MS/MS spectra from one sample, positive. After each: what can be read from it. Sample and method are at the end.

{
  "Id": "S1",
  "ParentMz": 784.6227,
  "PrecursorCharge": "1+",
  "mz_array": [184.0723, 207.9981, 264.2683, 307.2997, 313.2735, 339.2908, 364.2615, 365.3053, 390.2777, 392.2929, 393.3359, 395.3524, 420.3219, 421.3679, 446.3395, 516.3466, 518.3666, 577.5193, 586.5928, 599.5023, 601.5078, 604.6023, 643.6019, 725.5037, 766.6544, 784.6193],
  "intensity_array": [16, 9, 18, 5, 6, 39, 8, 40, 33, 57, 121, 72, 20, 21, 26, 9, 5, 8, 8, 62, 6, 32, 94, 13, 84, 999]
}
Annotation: The ion is C45H87NO7P+. Class: Glycerophospholipids. Eluted at 8.2 min.
Peaks: m/z 784.6193 C45H87NO7P+ precursor; m/z 643.6019 C43H79O3+; m/z 604.6023 C40H78NO2+; m/z 586.5928 C40H76NO+; m/z 577.5193 C37H69O4+; m/z 516.3466 C27H51NO6P+; m/z 446.3395 C24H49NO4P+; m/z 421.3679 C27H49O3+; m/z 420.3219 C22H47NO4P+; m/z 395.3524 C25H47O3+; m/z 393.3359 C25H45O3+; m/z 365.3053 C23H41O3+; m/z 339.2908 C21H39O3+; m/z 313.2735 C19H37O3+; m/z 307.2997 C21H39O+; m/z 264.2683 C18H34N+; m/z 184.0723 C5H15NO4P+

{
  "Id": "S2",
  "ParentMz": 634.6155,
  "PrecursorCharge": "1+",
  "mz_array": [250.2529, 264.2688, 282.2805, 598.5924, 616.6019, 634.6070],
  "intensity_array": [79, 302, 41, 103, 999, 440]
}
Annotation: Head-group and chain ions give ceramide: Cer 18:1;O2/23:1, C41H79NO3, [M+H]+. Double-bond positions are not determined. Eluted at 8.2 min.
Peaks: m/z 634.6070 C41H80NO3+ precursor; m/z 616.6019 C41H78NO2+ (H2O lost); m/z 598.5924 C41H76NO+ (2 H2O lost); m/z 282.2805 C18H36NO+; m/z 264.2688 C18H34N+; m/z 250.2529 C17H32N+

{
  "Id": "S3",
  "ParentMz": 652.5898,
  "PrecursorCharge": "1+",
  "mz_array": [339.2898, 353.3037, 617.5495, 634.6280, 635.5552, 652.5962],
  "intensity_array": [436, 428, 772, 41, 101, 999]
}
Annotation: [M+NH4]+ of DG 18:1_19:1, C40H74O5 (rule-based lipid annotation). Eluted at 8.3 min.
Peaks: m/z 617.5495 C40H73O4+ (H2O + NH3 lost); m/z 353.3037 C22H41O3+; m/z 339.2898 C21H39O3+

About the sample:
Organism: Mus musculus
Material: macrophages
Genotype: RAGE knockout
Method: QTOF positive mode
Treatment: palmitate + oleate
Title: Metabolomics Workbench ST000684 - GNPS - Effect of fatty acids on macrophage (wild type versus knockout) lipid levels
